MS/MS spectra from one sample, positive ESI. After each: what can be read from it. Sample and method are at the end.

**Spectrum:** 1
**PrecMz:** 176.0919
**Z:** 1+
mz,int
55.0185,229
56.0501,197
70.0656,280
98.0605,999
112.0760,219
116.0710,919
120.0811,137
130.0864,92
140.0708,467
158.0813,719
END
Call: Likely formula C7H13NO4 ([M+H]+, ion C7H14NO4+). Class: Carboxylic acids and derivatives. Confidence 0.98. It comes off at 70 s. CE 57.
Annotated peaks: 55.0185 = C3H3O+; 56.0501 = C3H6N+; 70.0656 = C4H8N+; 98.0605 = C5H8NO+ (C2H6O3 lost); 112.0760 = C6H10NO+ (CH2O2 + H2O lost); 116.0710 = C5H10NO2+ (C2H4O2 lost); 130.0864 = C6H12NO2+ (CH2O2 lost); 140.0708 = C7H10NO2+ (2 H2O lost); 158.0813 = C7H12NO3+ (H2O lost)

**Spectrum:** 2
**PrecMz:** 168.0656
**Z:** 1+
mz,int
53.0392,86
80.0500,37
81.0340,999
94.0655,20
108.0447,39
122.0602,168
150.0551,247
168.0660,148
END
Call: Composition C8H10NO3+; not identified further. Confidence 0.99. It comes off at 70 s. CE 57.
Annotated peaks: 53.0392 = C4H5+; 81.0340 = C5H5O+ (C3H5NO2 lost); 122.0602 = C7H8NO+ (CH2O2 lost); 150.0551 = C8H8NO2+ (H2O lost); 168.0660 = C8H10NO3+ (precursor)

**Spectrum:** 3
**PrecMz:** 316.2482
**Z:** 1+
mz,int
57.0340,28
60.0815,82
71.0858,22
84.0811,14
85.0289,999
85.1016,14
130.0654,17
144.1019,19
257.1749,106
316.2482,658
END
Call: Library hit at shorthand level: CAR 10:0 | C17H33NO4 | [M+H]+. Belongs to acylcarnitine. It comes off at 71 s. CE 57.
Annotated peaks: 57.0340 = C3H5O+; 60.0815 = C3H10N+; 71.0858 = C5H11+; 85.0289 = C4H5O2+; 85.1016 = C6H13+; 144.1019 = C7H14NO2+; 257.1749 = C14H25O4+ (C3H9N lost); 316.2482 = C17H34NO4+ (precursor)

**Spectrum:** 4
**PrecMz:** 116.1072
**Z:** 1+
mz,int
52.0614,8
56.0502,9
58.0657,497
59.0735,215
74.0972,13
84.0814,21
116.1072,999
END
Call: Composition C6H14NO+; not identified further. Confidence 1.00. It comes off at 71 s. CE 57.
Annotated peaks: 58.0657 = C3H8N+ (C3H6O lost); 84.0814 = C5H10N+ (CH4O lost); 116.1072 = C6H14NO+ (precursor)
Structure candidates for C6H14NO [M]+, most likely first: 0.36 Acetonyltrimethylammonium, CC(=O)C[N+](C)(C)C; 0.04 2-methoxyethenyl(trimethyl)azanium, COC=C[N+](C)(C)C; 0.03 trimethyl(prop-2-enoxy)azanium, C=CCO[N+](C)(C)C; 0.57 other

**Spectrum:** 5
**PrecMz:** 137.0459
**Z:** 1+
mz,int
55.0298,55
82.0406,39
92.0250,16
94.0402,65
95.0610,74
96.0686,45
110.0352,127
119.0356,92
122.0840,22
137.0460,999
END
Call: Likely formula C5H4N4O ([M+H]+, ion C5H5N4O+). Confidence 0.95. It comes off at 73 s. CE 57.
Annotated peaks: 55.0298 = C2H3N2+ (C3H2N2O lost); 82.0406 = C3H4N3+ (C2HNO lost); 92.0250 = C4H2N3+ (CH3NO lost); 94.0402 = C4H4N3+ (HNCO lost); 110.0352 = C4H4N3O+ (HCN lost); 119.0356 = C5H3N4+ (H2O lost); 137.0460 = C5H5N4O+ (precursor)
Structure candidates for C5H4N4O [M+H]+, most likely first: 0.38 Hypoxanthine, Oc1ncnc2nc[nH]c12; 0.12 Allopurinol, Oc1ncnc2n[nH]cc12; 0.04 3H-[1,2,4]triazolo[1,5-c]pyrimidin-7-one, O=c1cc2nc[nH]n2cn1; 0.46 other

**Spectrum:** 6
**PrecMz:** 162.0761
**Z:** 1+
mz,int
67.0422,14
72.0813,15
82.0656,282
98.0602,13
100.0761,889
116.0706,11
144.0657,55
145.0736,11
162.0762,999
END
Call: Composition C6H12NO4+; not identified further. Confidence 0.99. It comes off at 74 s. CE 57.
Annotated peaks: 82.0656 = C5H8N+ (CH4O4 lost); 100.0761 = C5H10NO+ (CH2O3 lost); 144.0657 = C6H10NO3+ (H2O lost); 162.0762 = C6H12NO4+ (precursor)

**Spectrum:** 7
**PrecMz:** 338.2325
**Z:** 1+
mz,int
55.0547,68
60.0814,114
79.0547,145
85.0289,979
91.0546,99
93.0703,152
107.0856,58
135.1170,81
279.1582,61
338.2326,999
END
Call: Composition C19H32NO4+; not identified further. Confidence 1.00. It comes off at 75 s. CE 57.
Annotated peaks: 55.0547 = C4H7+; 60.0814 = C3H10N+; 79.0547 = C6H7+; 85.0289 = C4H5O2+; 91.0546 = C7H7+; 93.0703 = C7H9+; 107.0856 = C8H11+; 135.1170 = C10H15+; 338.2326 = C19H32NO4+ (precursor)

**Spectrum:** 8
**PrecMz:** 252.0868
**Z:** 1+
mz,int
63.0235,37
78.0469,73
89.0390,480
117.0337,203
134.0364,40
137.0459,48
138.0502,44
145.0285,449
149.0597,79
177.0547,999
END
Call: Composition C12H14NO5+; not identified further. Confidence 1.00. It comes off at 75 s. CE 57.
Annotated peaks: 89.0390 = C7H5+; 117.0337 = C8H5O+; 145.0285 = C9H5O2+; 149.0597 = C9H9O2+; 177.0547 = C10H9O3+ (C2H5NO2 lost)

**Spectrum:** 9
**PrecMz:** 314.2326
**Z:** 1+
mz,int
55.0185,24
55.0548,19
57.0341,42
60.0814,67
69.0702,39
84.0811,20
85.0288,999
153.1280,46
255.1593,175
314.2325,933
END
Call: [M]+ of CAR 10:1, C17H32NO4; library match, given at the level the spectrum supports. Belongs to acylcarnitine. It comes off at 76 s. CE 57.
Annotated peaks: 60.0814 = C3H10N+; 85.0288 = C4H5O2+; 153.1280 = C10H17O+; 255.1593 = C14H23O4+ (C3H9N lost); 314.2325 = C17H32NO4+ (precursor)

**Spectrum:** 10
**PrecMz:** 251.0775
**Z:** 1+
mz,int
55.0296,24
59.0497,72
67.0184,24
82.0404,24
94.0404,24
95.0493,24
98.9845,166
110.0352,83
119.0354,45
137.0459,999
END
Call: Likely formula C10H10N4O4 ([M+H]+, ion C10H11N4O4+). Confidence 0.97. It comes off at 76 s. CE 57.
Annotated peaks: 59.0497 = C3H7O+; 110.0352 = C4H4N3O+; 119.0354 = C5H3N4+; 137.0459 = C5H5N4O+
Structure candidates for C10H10N4O4 [M+H]+, most likely first: 0.07 O=c1[nH]cnc2c1ncn2C1OC(CO)=CC1O; 0.04 O=c1[nH]cnc2c1ncn2C1C=C(O)C(CO)O1 (in silico); 0.89 other

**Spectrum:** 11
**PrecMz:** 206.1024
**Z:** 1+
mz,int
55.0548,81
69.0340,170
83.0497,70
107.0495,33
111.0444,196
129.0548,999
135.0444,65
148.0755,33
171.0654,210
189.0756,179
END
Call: Likely formula C8H12O5 ([M+NH4]+, ion C8H16NO5+). Confidence 0.97. It comes off at 78 s. CE 57.
Annotated peaks: 55.0548 = C4H7+; 69.0340 = C4H5O+; 83.0497 = C5H7O+; 111.0444 = C6H7O2+ (C2H9NO3 lost); 129.0548 = C6H9O3+ (C2H7NO2 lost); 135.0444 = C8H7O2+ (H9NO3 lost); 171.0654 = C8H11O4+ (H2O + NH3 lost); 189.0756 = C8H13O5+ (NH3 lost)
Structure candidates for C8H12O5 [M+NH4]+, most likely first: 0.10 2-[(2S,5R)-5-(carboxymethyl)oxolan-2-yl]acetic acid, O=C(O)CC1CCC(CC(=O)O)O1; 0.07 [(2S,4R)-4-hydroxy-6-oxooxan-2-yl]methyl acetate, CC(=O)OCC1CC(O)CC(=O)O1; 0.83 other

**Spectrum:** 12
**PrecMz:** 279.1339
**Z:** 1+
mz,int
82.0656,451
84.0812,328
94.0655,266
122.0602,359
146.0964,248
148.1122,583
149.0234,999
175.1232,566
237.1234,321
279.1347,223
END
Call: Ion formula probably C14H19N2O4+. Confidence 0.52. It comes off at 79 s. CE 57.
Annotated peaks: 82.0656 = C5H8N+; 84.0812 = C5H10N+; 94.0655 = C6H8N+; 122.0602 = C7H8NO+; 146.0964 = C10H12N+; 148.1122 = C10H14N+; 149.0234 = C8H5O3+; 175.1232 = C11H15N2+; 237.1234 = C12H17N2O3+ (C2H2O lost); 279.1347 = C14H19N2O4+ (precursor)

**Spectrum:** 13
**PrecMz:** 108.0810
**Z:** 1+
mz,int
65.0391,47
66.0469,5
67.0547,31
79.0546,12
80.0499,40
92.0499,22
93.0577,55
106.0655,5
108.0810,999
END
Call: Composition C7H10N+; not identified further. Class: Pyridines and derivatives. Confidence 1.00. It comes off at 80 s. CE 57.
Annotated peaks: 65.0391 = C5H5+ (C2H5N lost); 67.0547 = C5H7+ (C2H3N lost); 79.0546 = C6H7+ (CH3N lost); 80.0499 = C5H6N+ (C2H4 lost); 92.0499 = C6H6N+ (CH4 lost); 93.0577 = C6H7N+•; 108.0810 = C7H10N+ (precursor)

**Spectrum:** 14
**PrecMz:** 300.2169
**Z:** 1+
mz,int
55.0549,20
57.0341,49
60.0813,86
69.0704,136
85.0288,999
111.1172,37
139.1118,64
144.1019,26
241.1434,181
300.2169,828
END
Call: [M+H]+ of CAR 9:1, C16H29NO4 (rule-based lipid annotation). It comes off at 81 s. CE 57.
Annotated peaks: 57.0341 = C3H5O+; 60.0813 = C3H10N+; 69.0704 = C5H9+; 85.0288 = C4H5O2+; 139.1118 = C9H15O+; 241.1434 = C13H21O4+ (C3H9N lost); 300.2169 = C16H30NO4+ (precursor)

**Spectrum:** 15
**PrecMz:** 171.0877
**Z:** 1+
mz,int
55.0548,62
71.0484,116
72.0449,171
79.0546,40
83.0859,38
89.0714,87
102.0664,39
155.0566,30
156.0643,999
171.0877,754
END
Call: Composition C6H11N4O2+; not identified further. Confidence 1.00. It comes off at 84 s. CE 57.
Annotated peaks: 55.0548 = C4H7+; 72.0449 = C3H6NO+ (C3H5N3O lost); 89.0714 = C3H9N2O+ (C3H2N2O lost); 156.0643 = C5H8N4O2+•; 171.0877 = C6H11N4O2+ (precursor)

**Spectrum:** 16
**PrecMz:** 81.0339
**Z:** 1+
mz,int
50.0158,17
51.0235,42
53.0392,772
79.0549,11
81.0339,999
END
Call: Composition C5H5O+; not identified further. Confidence 1.00. It comes off at 84 s. CE 57.
Annotated peaks: 51.0235 = C4H3+ (CH2O lost); 53.0392 = C4H5+ (CO lost); 81.0339 = C5H5O+ (precursor)

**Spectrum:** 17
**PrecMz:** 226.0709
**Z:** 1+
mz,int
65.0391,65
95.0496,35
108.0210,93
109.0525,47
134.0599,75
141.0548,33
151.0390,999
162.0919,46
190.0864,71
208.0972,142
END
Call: Composition C10H12NO5+; not identified further. Class: Carboxylic acids and derivatives. Confidence 0.97. It comes off at 84 s. CE 57.
Annotated peaks: 65.0391 = C5H5+; 134.0599 = C8H8NO+ (C2H4O4 lost); 151.0390 = C8H7O3+ (C2H5NO2 lost)

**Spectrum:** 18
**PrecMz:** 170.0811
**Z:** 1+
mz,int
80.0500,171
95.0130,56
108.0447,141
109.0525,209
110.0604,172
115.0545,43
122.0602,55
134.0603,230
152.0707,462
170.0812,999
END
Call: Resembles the [M+H]+ spectrum of Ginkgotoxin (COCc1c(CO)cnc(C)c1O, m/z 184.0968); the precursor differs by -CH2. Ion C8H12NO3+, neutral C8H11NO3. The link is tentative. It comes off at 84 s. CE 57.
Annotated peaks: 80.0500 = C5H6N+ (C3H6O3 lost); 109.0525 = C6H7NO+•; 110.0604 = C6H8NO+ (C2H4O2 lost); 134.0603 = C8H8NO+ (2 H2O lost); 152.0707 = C8H10NO2+ (H2O lost); 170.0812 = C8H12NO3+ (precursor)

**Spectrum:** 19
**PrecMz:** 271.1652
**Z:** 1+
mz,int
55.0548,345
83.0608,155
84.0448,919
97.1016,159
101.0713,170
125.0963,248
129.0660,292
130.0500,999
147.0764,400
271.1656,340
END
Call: [M+H]+ of FA 8:1 amide of glutamine, C13H22N2O4; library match, given at the level the spectrum supports. Class: N-acyl amide. It comes off at 85 s. CE 57.
Annotated peaks: 55.0548 = C4H7+; 83.0608 = C4H7N2+; 84.0448 = C4H6NO+; 97.1016 = C7H13+; 101.0713 = C4H9N2O+; 125.0963 = C8H13O+; 129.0660 = C5H9N2O2+; 130.0500 = C5H8NO3+; 147.0764 = C5H11N2O3+; 271.1656 = C13H23N2O4+ (precursor)

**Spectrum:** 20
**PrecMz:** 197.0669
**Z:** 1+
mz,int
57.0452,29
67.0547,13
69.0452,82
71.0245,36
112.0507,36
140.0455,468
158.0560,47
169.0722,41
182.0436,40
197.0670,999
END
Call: Likely formula C7H8N4O3 ([M+H]+, ion C7H9N4O3+). Class: Imidazopyrimidines. Confidence 0.96. It comes off at 86 s. CE 57.
Annotated peaks: 57.0452 = C2H5N2+; 69.0452 = C3H5N2+; 71.0245 = C2H3N2O+; 112.0507 = C4H6N3O+ (C3H3NO2 lost); 140.0455 = C5H6N3O2+ (C2H3NO lost); 158.0560 = C5H8N3O3+ (C2HN lost); 169.0722 = C6H9N4O2+ (CO lost); 197.0670 = C7H9N4O3+ (precursor)
Structure candidates for C7H8N4O3 [M+H]+, most likely first: 0.18 1,7-dimethyluric acid, Cn1c(=O)[nH]c2[nH]c(=O)n(C)c2c1=O; 0.82 other

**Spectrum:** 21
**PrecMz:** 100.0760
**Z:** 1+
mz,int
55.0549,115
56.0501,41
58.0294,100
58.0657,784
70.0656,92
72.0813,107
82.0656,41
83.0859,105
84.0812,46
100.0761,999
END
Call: Composition C5H10NO+; not identified further. Confidence 1.00. It comes off at 86 s. CE 57.
Annotated peaks: 55.0549 = C4H7+ (CH3NO lost); 56.0501 = C3H6N+ (C2H4O lost); 58.0294 = C2H4NO+ (C3H6 lost); 58.0657 = C3H8N+ (C2H2O lost); 70.0656 = C4H8N+ (CH2O lost); 72.0813 = C4H10N+ (CO lost); 82.0656 = C5H8N+ (H2O lost); 100.0761 = C5H10NO+ (precursor)

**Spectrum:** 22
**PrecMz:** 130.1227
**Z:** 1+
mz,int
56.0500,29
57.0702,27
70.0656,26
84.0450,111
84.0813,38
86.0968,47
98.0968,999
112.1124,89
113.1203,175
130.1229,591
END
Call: Likely formula C7H15NO ([M+H]+, ion C7H16NO+). Confidence 0.94. It comes off at 87 s. CE 57.
Annotated peaks: 86.0968 = C5H12N+ (C2H4O lost); 98.0968 = C6H12N+ (CH4O lost); 112.1124 = C7H14N+ (H2O lost); 130.1229 = C7H16NO+ (precursor)
Structure candidates for C7H15NO [M+H]+, most likely first: 0.13 2,6-dimethyl-1-oxidopiperidin-1-ium, CC1CCCC(C)[NH+]1[O-]; 0.03 1-ethyl-1-oxidopiperidin-1-ium, CC[N+]1([O-])CCCCC1; 0.84 other

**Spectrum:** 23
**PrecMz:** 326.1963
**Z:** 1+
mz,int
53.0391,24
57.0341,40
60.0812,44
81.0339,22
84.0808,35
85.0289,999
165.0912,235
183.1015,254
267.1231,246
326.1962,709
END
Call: Lipid: CAR 10:3;O (C17H27NO5, [M+H]+). It comes off at 88 s. CE 57.
Annotated peaks: 60.0812 = C3H10N+; 85.0289 = C4H5O2+; 165.0912 = C10H13O2+; 183.1015 = C10H15O3+; 267.1231 = C14H19O5+ (C3H9N lost); 326.1962 = C17H28NO5+ (precursor)

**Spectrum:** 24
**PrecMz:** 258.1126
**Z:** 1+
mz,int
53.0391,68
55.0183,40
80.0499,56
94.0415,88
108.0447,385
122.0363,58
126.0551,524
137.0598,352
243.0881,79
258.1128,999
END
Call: Likely formula C15H15NO3 ([M+H]+, ion C15H16NO3+). Confidence 0.84. It comes off at 89 s. CE 57.
Annotated peaks: 53.0391 = C4H5+; 55.0183 = C3H3O+; 80.0499 = C5H6N+; 94.0415 = C6H6O+•; 108.0447 = C6H6NO+; 122.0363 = C7H6O2+•; 126.0551 = C6H8NO2+; 137.0598 = C8H9O2+; 258.1128 = C15H16NO3+ (precursor)

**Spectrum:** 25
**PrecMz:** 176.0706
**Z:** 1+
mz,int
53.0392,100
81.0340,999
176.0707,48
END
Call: Composition C10H10NO2+; not identified further. Confidence 0.98. It comes off at 90 s. CE 57.
Annotated peaks: 53.0392 = C4H5+; 81.0340 = C5H5O+ (C5H5NO lost); 176.0707 = C10H10NO2+ (precursor)

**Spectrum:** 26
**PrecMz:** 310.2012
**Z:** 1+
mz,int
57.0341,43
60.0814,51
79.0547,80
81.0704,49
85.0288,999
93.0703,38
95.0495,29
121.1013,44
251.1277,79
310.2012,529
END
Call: Lipid: CAR 10:3 (C17H27NO4, [M+H]+). It comes off at 91 s. CE 57.
Annotated peaks: 57.0341 = C3H5O+; 60.0814 = C3H10N+; 79.0547 = C6H7+; 81.0704 = C6H9+; 85.0288 = C4H5O2+; 121.1013 = C9H13+; 251.1277 = C14H19O4+ (C3H9N lost); 310.2012 = C17H28NO4+ (precursor)

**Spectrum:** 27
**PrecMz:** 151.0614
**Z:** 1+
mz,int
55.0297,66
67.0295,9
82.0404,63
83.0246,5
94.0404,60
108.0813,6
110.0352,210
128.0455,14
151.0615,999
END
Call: Composition C6H7N4O+; not identified further. Class: Imidazopyrimidines. Confidence 1.00. It comes off at 91 s. CE 57.
Annotated peaks: 55.0297 = C2H3N2+ (C4H4N2O lost); 67.0295 = C3H3N2+ (C3H4N2O lost); 82.0404 = C3H4N3+ (C3H3NO lost); 94.0404 = C4H4N3+ (C2H3NO lost); 110.0352 = C4H4N3O+ (C2H3N lost); 151.0615 = C6H7N4O+ (precursor)

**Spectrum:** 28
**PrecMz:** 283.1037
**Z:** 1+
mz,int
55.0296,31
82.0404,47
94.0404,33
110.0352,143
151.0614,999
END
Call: [M+H]+ of 1-Methylinosine (C11H14N4O5); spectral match. n1cn(C)c(=O)c2ncn(C3OC(CO)C(O)C3O)c12. Belongs to Nucleosides, nucleotides, and analogues / Purine nucleosides. It comes off at 91 s. CE 57.
Annotated peaks: 55.0296 = C2H3N2+; 82.0404 = C3H4N3+; 94.0404 = C4H4N3+; 110.0352 = C4H4N3O+; 151.0614 = C6H7N4O+ from *n1cnc2c(=O)n(C)cnc21

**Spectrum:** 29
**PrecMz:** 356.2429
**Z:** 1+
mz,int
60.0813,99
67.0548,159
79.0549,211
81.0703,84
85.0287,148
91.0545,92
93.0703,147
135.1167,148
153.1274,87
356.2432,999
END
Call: acylcarnitine; CAR 12:2;O; C19H33NO5; [M+H]+. The places of the oxygens and of any double bond are not determined. It comes off at 92 s. CE 57.
Annotated peaks: 60.0813 = C3H10N+; 67.0548 = C5H7+; 79.0549 = C6H7+; 81.0703 = C6H9+; 85.0287 = C4H5O2+; 91.0545 = C7H7+; 93.0703 = C7H9+; 135.1167 = C10H15+; 153.1274 = C10H17O+; 356.2432 = C19H34NO5+ (precursor)

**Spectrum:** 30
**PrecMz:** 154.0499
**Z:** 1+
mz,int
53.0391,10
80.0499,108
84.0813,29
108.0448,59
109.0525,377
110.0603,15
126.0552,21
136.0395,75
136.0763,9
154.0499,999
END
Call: Likely formula C7H7NO3 ([M+H]+, ion C7H8NO3+). Class: Pyridines and derivatives. Confidence 0.84. It comes off at 93 s. CE 57.
Annotated peaks: 80.0499 = C5H6N+ (C2H2O3 lost); 108.0448 = C6H6NO+ (CH2O2 lost); 109.0525 = C6H7NO+•; 110.0603 = C6H8NO+ (CO2 lost); 126.0552 = C6H8NO2+ (CO lost); 136.0395 = C7H6NO2+ (H2O lost); 154.0499 = C7H8NO3+ (precursor)

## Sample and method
Mass spectrometer: Thermo Q Exactive HF hybrid Orbitrap
Sample metadata: run type: medium control; medium: Brain Heart Infusion; material: bacterial growth medium; chromatography: HILIC; ACQUITY UPLC BEH Amide (150 x 2.1mm,1.7um)
Study: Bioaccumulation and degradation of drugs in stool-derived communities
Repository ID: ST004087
